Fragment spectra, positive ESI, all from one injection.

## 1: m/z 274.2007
189.1272 100 [C13H17O+ (CH11NO3 lost)]
274.2048 70
173.1173 69 [C9H17O3+]
109.1015 64 [C8H13+]
97.0651 50 [C6H9O+]
123.1170 44 [C9H15+]
95.0860 43 [C7H11+]
99.0444 41 [C5H7O2+]
107.0858 37 [C8H11+]
109.0649 35 [C7H9O+]
81.0705 34 [C6H9+]
119.0856 32 [C9H11+]
239.1274 32
181.0494 30
155.1063 30 [C9H15O2+]
135.0804 30
153.0907 30
125.0962 30
111.0807 29 [C7H11O+]
123.0804 28
141.0910 26 [C8H13O2+]
137.0959 25 [C9H13O+]
Interpretation: Ion formula C14H28NO4+; adduct and structure open. Confidence 0.95. RT = 148 s

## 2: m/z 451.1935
347.1483 100 [C19H23O6+]
175.0751 97 [C11H11O2+]
167.0701 97 [C9H11O3+]
181.0856 68 [C10H13O3+]
181.0495 66 [C9H9O4+]
155.0702 38 [C8H11O3+]
147.0439 34 [C9H7O2+]
329.1380 30 [C19H21O5+]
193.0857 27 [C11H13O3+]
301.1064 26 [C17H17O5+]
348.1518 23
123.0441 19 [C7H7O2+]
191.0824 19
137.0594 19 [C8H9O2+]
346.1403 17 [C19H22O6+•]
149.0596 16 [C9H9O2+]
421.1850 15 [C22H29O8+ (CH2O lost)]
176.0785 14
153.0564 12
140.0465 12 [C7H8O3+•]
161.0596 12 [C10H9O2+]
271.1010 11
Interpretation: Likely formula C23H30O9 ([M+H]+, ion C23H31O9+). Confidence 0.93. RT = 149 s

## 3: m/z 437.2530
437.2519 100 [precursor]
125.0961 8
245.1376 7 [C12H21O5+]
97.0651 7 [C6H9O+]
95.0859 6 [C7H11+]
421.2616 5
95.0496 5 [C6H7O+]
99.0443 5 [C5H7O2+]
109.0649 5 [C7H9O+]
123.0805 5
107.0857 5 [C8H11+]
419.2424 5 [C24H35O6+ (H2O lost)]
111.0807 5 [C7H11O+]
135.0803 4
139.0753 4 [C8H11O2+]
393.2248 4
93.0702 4 [C7H9+]
141.0908 4 [C8H13O2+]
83.0497 3 [C5H7O+]
167.0702 3 [C9H11O3+]
125.0596 3 [C7H9O2+]
137.0958 3 [C9H13O+]
Interpretation: Formula only (level 4): ion C24H37O7+; adduct uncertain. RT = 199 s

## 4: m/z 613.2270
191.0700 100 [C11H11O3+]
181.0493 89 [C9H9O4+]
167.0701 78 [C9H11O3+]
137.0597 46 [C8H9O2+]
151.0389 35 [C8H7O3+]
184.0731 30 [C9H12O4+•]
387.1432 23 [C21H23O7+]
95.0496 16 [C6H7O+]
263.0911 16 [C14H15O5+]
125.0963 15
107.0493 15 [C7H7O+]
153.0542 14 [C8H9O3+]
99.0444 14 [C5H7O2+]
209.0802 14 [C11H13O4+]
233.0810 14 [C13H13O4+]
165.0907 14 [C10H13O2+]
357.1321 14 [C20H21O6+]
161.0595 14 [C10H9O2+]
173.0597 13 [C11H9O2+]
192.0744 13
83.0497 13 [C5H7O+]
417.1557 13 [C22H25O8+]
Interpretation: Formula C32H36O12 ([M+H]+), rings plus double bonds: 15. No structure assigned. RT = 224 s

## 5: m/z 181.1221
181.1221 100 [precursor]
135.1167 20 [C10H15+ (CH2O2 lost)]
95.0495 19 [C6H7O+ (C5H10O lost)]
163.1115 17 [C11H15O+ (H2O lost)]
123.0442 16 [C7H7O2+ (C4H10 lost)]
113.9638 15
107.0858 15 [C8H11+ (C3H6O2 lost)]
123.0805 14
95.0859 14 [C7H11+ (C4H6O2 lost)]
93.0703 14 [C7H9+ (C4H8O2 lost)]
121.1013 13
165.0908 12 [C10H13O2+ (CH4 lost)]
125.0597 11 [C7H9O2+ (C4H8 lost)]
137.0960 9 [C9H13O+ (C2H4O lost)]
121.0649 9 [C8H9O+ (C3H8O lost)]
99.0444 8 [C5H7O2+ (C6H10 lost)]
135.0805 8
81.0704 7 [C6H9+]
131.9743 7
97.0651 7 [C6H9O+ (C5H8O lost)]
119.0856 6 [C9H11+ (C2H6O2 lost)]
153.0908 6
Interpretation: Ion formula C11H17O2+; adduct and structure open. Confidence 1.00. RT = 236 s

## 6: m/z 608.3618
125.0962 100
227.1275 95 [C12H19O4+]
189.1120 77 [C9H17O4+]
97.1016 54 [C7H13+]
245.1380 48 [C12H21O5+]
123.0806 48
95.0859 40 [C7H11+]
151.0754 35 [C9H11O2+]
107.0870 33
555.3165 33 [C29H47O10+ (2 H2O + NH3 lost)]
387.2398 29
81.0704 28 [C6H9+]
141.0911 27 [C8H13O2+]
415.2330 26 [C21H35O8+]
109.0650 22 [C7H9O+]
133.1028 22
171.1038 21 [C12H13N+•]
79.0555 21
228.1311 21
95.0497 20 [C6H7O+]
369.2283 20 [C20H33O6+]
573.3295 20 [C29H49O11+ (H2O + NH3 lost)]
Interpretation: Ion formula C29H54NO12+; adduct and structure open. Confidence 0.96. RT = 259 s

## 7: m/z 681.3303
184.0732 100 [C4H11FN3O4+]
681.3385 30 [precursor]
125.0962 9
86.0969 8 [C5H12N+]
107.0858 8
227.1269 8
95.0859 5 [C7H11+]
109.1013 5 [C8H13+]
81.0703 5 [C6H9+]
185.0769 5
211.0936 5 [C7H11N6O2+]
121.1012 5
97.1015 5 [C7H13+]
124.9999 4
149.0960 4
133.1010 4
93.0703 4
189.1118 4
95.0495 4
123.0806 4
493.2391 4
99.0443 3
Interpretation: Formula C37H41FN8O4 ([M+H]+), rings plus double bonds: 21. No structure assigned. RT = 289 s

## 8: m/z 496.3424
184.0731 100 [C5H15NO4P+]
104.1072 65 [C5H14NO+]
86.0969 16 [C5H12N+]
496.3394 15 [precursor]
124.9998 7 [C2H6O4P+]
185.0766 6
478.3283 5 [C24H49NO6P+ (H2O lost)]
105.1105 4
95.0859 2
93.0703 2
313.2733 2
81.0704 2
Interpretation: Ion formula C24H51NO7P+; adduct and structure open. Class: Glycerophospholipids. Confidence 0.99. RT = 311 s

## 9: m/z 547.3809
547.3810 100 [precursor]
89.0601 24 [C4H9O2+]
133.0858 13
451.3621 12 [C24H51O7+ (C3H5NaO2 lost)]
125.0961 5
189.1120 5 [C9H17O4+]
177.1120 4 [C8H17O4+]
97.1015 4 [C7H13+]
85.1016 4 [C6H13+]
227.1273 4 [C12H19O4+]
95.0859 3 [C7H11+]
283.1747 3 [C12H27O7+]
371.2428 3
163.0750 3 [C10H11O2+]
452.3656 3
257.2471 2 [C16H33O2+]
107.0858 2 [C8H11+]
127.1118 2 [C8H15O+]
387.2379 2
109.1013 2 [C8H13+]
81.0704 2 [C6H9+]
369.2266 2
Interpretation: Likely formula C27H56O9 ([M+Na]+, ion C27H56NaO9+). This ion alone may not settle the call. Confidence 0.93. RT = 325 s

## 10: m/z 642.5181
89.0602 100 [C4H9O2+]
133.0859 57
177.1120 20 [C8H17O4+]
85.1017 18 [C6H13+]
117.0911 7 [C6H13O2+]
97.1016 7 [C7H13+]
87.0446 7 [C4H7O2+]
625.4900 7 [C33H69O10+ (NH3 lost)]
83.0860 6 [C6H11+]
85.0765 6
95.0860 5
90.0634 5
81.0704 5
415.2527 5 [C18H39O10+]
299.2940 5 [C19H39O2+]
134.0892 5
111.1170 4 [C8H15+]
109.1015 4
221.1376 4 [C10H21O5+]
642.5188 4 [precursor]
95.0496 4
107.0857 3
Interpretation: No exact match. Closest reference: Polidocanol, CCCCCCCCCCCCOCCOCCOCCOCCOCCOCCOCCOCCOCCO ([M+NH4]+ 600.4681), shifted by +42.0470 (+C3H6). So [M+NH4]+ of C33H68O10. The link is tentative. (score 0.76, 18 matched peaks). RT = 353 s

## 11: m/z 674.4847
227.1275 100 [C12H19O4+]
213.1119 85 [C11H17O4+]
383.2060 75
189.1120 60 [C9H17O4+]
401.2166 60 [C20H33O8+]
125.0962 58
83.0861 57 [C6H11+]
175.0965 51 [C8H15O4+]
97.1016 43 [C7H13+]
483.3673 39 [C28H51O6+]
469.3519 38 [C27H49O6+]
639.4460 37 [C36H63O9+ (H2O + NH3 lost)]
111.0807 36 [C7H11O+]
95.0859 33 [C7H11+]
81.0704 26 [C6H9+]
109.1015 25 [C8H13+]
640.4482 22
107.0859 21 [C8H11+]
157.0878 21 [C11H11N+•]
313.2731 20 [C19H37O3+]
384.2089 18
139.0755 17 [C8H11O2+]
Interpretation: Ion formula C36H68NO10+; adduct and structure open. Confidence 1.00. RT = 355 s

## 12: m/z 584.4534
153.0909 100
89.0602 77
81.0705 55 [C6H9+]
111.0807 54 [C7H11O+]
95.0859 50 [C7H11+]
149.0959 50
107.0858 44 [C8H11+]
133.0859 43
93.0703 42 [C7H9+]
425.3417 40
112.0873 37
109.0651 37 [C7H9O+]
409.3314 35 [C25H45O4+]
85.1017 34 [C6H13+]
167.1063 32 [C10H15O2+]
121.1013 31
183.1038 31 [C13H13N+•]
119.0858 29 [C9H11+]
293.1797 28
95.0496 28 [C6H7O+]
99.0444 28 [C5H7O2+]
135.0821 27
Interpretation: Ion formula C33H62NO7+; adduct and structure open. Confidence 0.93. RT = 358 s

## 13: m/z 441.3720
441.3721 100 [precursor]
95.0859 7 [C7H11+]
287.2367 4 [C20H31O+]
109.1015 4 [C8H13+]
135.1170 4 [C10H15+]
107.0857 4 [C8H11+]
121.1011 3
123.1168 3 [C9H15+]
149.0960 3
235.1689 3 [C15H23O2+]
233.1897 3 [C16H25O+]
81.0703 3 [C6H9+]
119.0857 2 [C9H11+]
189.1642 2 [C14H21+]
133.1012 2
177.1660 2
93.0702 2 [C7H9+]
149.1345 2
175.1483 2 [C13H19+]
147.1169 2 [C11H15+]
215.1797 2 [C16H23+]
423.3658 2
Interpretation: Putatively 11-oxo-alpha-amyrin (C30H48O2, [M+H]+): CC1CCC2(C)CCC3(C)C(=CC(=O)C4C5(C)CCC(O)C(C)(C)C5CCC43C)C2C1C. RT = 367 s

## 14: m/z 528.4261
209.1170 100 [C12H17O3+]
493.3881 81 [C30H53O5+ (H2O + NH3 lost)]
494.3913 34
81.0705 33 [C6H9+]
167.1089 27
89.0602 26
149.0960 25
191.1067 23 [C12H15O2+]
133.0859 16
109.1014 15 [C8H13+]
101.0601 15 [C5H9O2+]
163.1115 15 [C11H15O+]
210.1204 13
121.1013 13
125.0599 11 [C7H9O2+]
129.0547 8 [C6H9O3+]
95.0860 8 [C7H11+]
107.0859 7 [C8H11+]
145.1008 7 [C11H13+]
99.0446 6 [C5H7O2+]
93.0713 6
131.0856 6 [C10H11+]
Interpretation: Likely formula C30H54O6 ([M+NH4]+, ion C30H58NO6+). Confidence 0.93. RT = 372 s

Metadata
Listed for the study as a whole: Homo sapiens, environmental samples
Acquired on: Orbitrap (Q-Exactive)
Study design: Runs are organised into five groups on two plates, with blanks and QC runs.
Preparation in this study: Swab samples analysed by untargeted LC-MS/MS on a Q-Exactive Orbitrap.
Run details: material: swab
Accession: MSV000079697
